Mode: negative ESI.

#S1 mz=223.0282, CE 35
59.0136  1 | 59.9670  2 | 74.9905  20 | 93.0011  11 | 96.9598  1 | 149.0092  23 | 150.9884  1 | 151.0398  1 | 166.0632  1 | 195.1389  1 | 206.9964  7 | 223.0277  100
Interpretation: The ion is best explained as C7H11O6S-. Eluted at 0.9 min.
Peak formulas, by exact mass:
223.0277 precursor
206.9964 C6H7O6S- (loss of CH4)
149.0092 C4H5O6- (loss of C3H6S)
96.9598 HO4S- (loss of C7H10O2)
93.0011 C2H5O2S- (loss of C5H6O4)
74.9905 C2H3OS- (loss of C5H8O5)

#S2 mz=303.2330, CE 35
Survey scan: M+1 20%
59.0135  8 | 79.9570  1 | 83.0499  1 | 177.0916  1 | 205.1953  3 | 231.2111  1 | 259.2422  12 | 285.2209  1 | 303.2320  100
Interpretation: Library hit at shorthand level: FA 20:4 | C20H32O2 | [M-H]-. Class: fatty acid. Eluted at 0.9 min.
Peak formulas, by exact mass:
303.2320 precursor
285.2209 C20H29O- (loss of H2O)
259.2422 C19H31- (loss of CO2)
231.2111 C17H27- (loss of C3H4O2)
205.1953 C15H25- (loss of C5H6O2)
177.0916 C11H13O2- (loss of C9H18)
83.0499 C5H7O-
59.0135 C2H3O2-

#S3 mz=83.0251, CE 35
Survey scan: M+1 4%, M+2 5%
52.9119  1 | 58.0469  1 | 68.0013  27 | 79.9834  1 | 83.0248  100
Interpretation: Likely formula C3H4N2O ([M-H]-, ion C3H3N2O-). Estimated probability 0.96. Eluted at 1.9 min.
Candidates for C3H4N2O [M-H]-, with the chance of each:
11% 1,3-Dihydroimidazol-2-one, O=c1[nH]cc[nH]1
3% methyl cyanomethanimidate, COC(=N)C#N
86% something else
Peak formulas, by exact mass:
83.0248 precursor
68.0013 C2N2O-•

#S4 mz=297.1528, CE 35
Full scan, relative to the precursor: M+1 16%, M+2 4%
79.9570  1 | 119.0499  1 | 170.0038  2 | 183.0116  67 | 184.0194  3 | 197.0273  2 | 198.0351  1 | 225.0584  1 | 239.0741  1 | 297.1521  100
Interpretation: Likely formula C16H26O3S ([M-H]-, ion C16H25O3S-). Class: Benzene and substituted derivatives. Estimated probability 1.00. Eluted at 0.9 min.
Candidates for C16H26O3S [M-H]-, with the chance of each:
9% 4-decan-3-ylbenzenesulfonic acid, CCCCCCCC(CC)c1ccc(S(=O)(=O)O)cc1
7% 4-decan-2-ylbenzenesulfonic acid, CCCCCCCCC(C)c1ccc(S(=O)(=O)O)cc1
5% 4-decylbenzenesulfonic acid, CCCCCCCCCCc1ccc(S(=O)(=O)O)cc1
4% 4-decan-5-ylbenzenesulfonic acid, CCCCCC(CCCC)c1ccc(S(=O)(=O)O)cc1
4% C10-LAS, CCCCCCC(CCC)c1ccc(S(=O)(=O)O)cc1
71% something else
Peak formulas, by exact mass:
297.1521 precursor
183.0116 C8H7O3S- (loss of C8H18)

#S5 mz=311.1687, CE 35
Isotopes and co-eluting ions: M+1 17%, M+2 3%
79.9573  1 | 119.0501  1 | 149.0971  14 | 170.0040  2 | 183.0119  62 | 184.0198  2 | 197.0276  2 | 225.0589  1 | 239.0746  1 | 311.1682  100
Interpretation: Composition C17H27O3S-; not identified further. Class: Benzene and substituted derivatives. Estimated probability 1.00. Eluted at 0.9 min.
Peak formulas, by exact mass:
311.1682 precursor
183.0119 C8H7O3S- (loss of C9H20)
149.0971 C10H13O- (loss of C7H14O2S)

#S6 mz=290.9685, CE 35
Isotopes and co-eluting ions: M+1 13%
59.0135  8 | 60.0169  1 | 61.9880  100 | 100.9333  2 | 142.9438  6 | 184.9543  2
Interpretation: Not annotated. Eluted at 1.1 min.

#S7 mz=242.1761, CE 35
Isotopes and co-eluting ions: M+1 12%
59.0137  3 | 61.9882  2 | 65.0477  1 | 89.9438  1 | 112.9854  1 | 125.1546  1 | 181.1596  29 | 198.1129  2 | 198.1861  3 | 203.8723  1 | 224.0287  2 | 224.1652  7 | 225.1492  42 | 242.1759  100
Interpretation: Likely formula C13H25NO3 ([M-H]-, ion C13H24NO3-). Class: Fatty Acyls. Estimated probability 0.99. Eluted at 1.0 min.
Candidates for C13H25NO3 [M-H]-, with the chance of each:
17% 13-amino-13-oxotridecanoic acid, NC(=O)CCCCCCCCCCCC(=O)O (in silico)
83% something else
Peak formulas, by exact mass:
242.1759 precursor
225.1492 C13H21O3- (loss of NH3)
224.1652 C13H22NO2- (loss of H2O)
198.1861 C12H24NO- (loss of CO2)
198.1129 C10H16NO3- (loss of C3H8)
181.1596 C12H21O- (loss of CH3NO2)
59.0137 C2H3O2- (loss of C11H21NO)

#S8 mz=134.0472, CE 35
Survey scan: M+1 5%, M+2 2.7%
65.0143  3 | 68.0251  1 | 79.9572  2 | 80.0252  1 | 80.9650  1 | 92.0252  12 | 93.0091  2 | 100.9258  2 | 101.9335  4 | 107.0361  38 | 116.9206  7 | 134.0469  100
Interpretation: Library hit: Adenine; C5H5N5; [M-H]-; Nc1ncnc2[nH]cnc12. (Imidazopyrimidines). Eluted at 1.1 min.
Peak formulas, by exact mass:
134.0469 precursor
107.0361 C4H3N4- (loss of HCN)
92.0252 C4H2N3- (loss of CH2N2)
80.0252 C3H2N3- (loss of C2H2N2)
65.0143 C3HN2- (loss of C2H3N3)

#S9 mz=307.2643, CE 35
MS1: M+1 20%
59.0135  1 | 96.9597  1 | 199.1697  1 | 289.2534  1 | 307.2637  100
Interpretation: Likely formula C20H36O2 ([M-H]-, ion C20H35O2-). Class: Fatty Acyls. Estimated probability 0.97. Eluted at 1.0 min.
Peak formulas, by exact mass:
307.2637 precursor
289.2534 C20H33O- (loss of H2O)
199.1697 C12H23O2- (loss of C8H12)
59.0135 C2H3O2-

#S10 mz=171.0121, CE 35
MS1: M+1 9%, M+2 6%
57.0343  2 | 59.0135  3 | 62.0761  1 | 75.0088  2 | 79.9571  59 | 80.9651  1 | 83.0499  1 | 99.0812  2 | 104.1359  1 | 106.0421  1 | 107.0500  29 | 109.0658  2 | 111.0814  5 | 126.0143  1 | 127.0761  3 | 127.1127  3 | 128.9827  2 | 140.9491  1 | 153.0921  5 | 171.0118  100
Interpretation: Composition C7H7O3S-; not identified further. Class: Benzene and substituted derivatives. Estimated probability 1.00. Eluted at 1.5 min.
Peak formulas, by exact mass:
171.0118 precursor
107.0500 C7H7O- (loss of O2S)
59.0135 C2H3O2- (loss of C5H4OS)
57.0343 C3H5O- (loss of C4H2O2S)

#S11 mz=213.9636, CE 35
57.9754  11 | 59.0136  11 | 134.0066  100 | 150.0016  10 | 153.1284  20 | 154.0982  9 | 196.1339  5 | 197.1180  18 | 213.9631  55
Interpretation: Likely formula C7H5NO3S2 ([M-H]-, ion C7H4NO3S2-). Estimated probability 0.95. Eluted at 1.0 min.
Candidates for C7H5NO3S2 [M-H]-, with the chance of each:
24% 2-Benzothiazolesulfonic acid, O=S(=O)(O)c1nc2ccccc2s1
76% something else
Peak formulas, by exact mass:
213.9631 precursor
150.0016 C7H4NOS- (loss of O2S)
134.0066 C7H4NS- (loss of SO3)
57.9754 CNS- (loss of C6H4O3S)

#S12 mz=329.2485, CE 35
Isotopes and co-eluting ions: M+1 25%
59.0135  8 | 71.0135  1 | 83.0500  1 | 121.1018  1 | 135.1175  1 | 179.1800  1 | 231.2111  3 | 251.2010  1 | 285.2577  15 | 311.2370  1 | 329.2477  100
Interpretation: Likely formula C22H34O2 ([M-H]-, ion C22H33O2-). Class: Fatty Acyls. Estimated probability 0.99. Eluted at 1.0 min.
Peak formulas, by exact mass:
329.2477 precursor
311.2370 C22H31O- (loss of H2O)
285.2577 C21H33- (loss of CO2)
251.2010 C16H27O2- (loss of C6H6)
231.2111 C17H27- (loss of C5H6O2)
135.1175 C10H15- (loss of C12H18O2)
83.0500 C5H7O-
59.0135 C2H3O2-

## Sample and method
Organism: Homo sapiens
Instrument: Thermo Orbitrap Fusion Lumos Tribrid
Method: HILIC negative mode
Clinical group: leukemia
Material: pre-infusion CD19 CAR-T cells
Sample: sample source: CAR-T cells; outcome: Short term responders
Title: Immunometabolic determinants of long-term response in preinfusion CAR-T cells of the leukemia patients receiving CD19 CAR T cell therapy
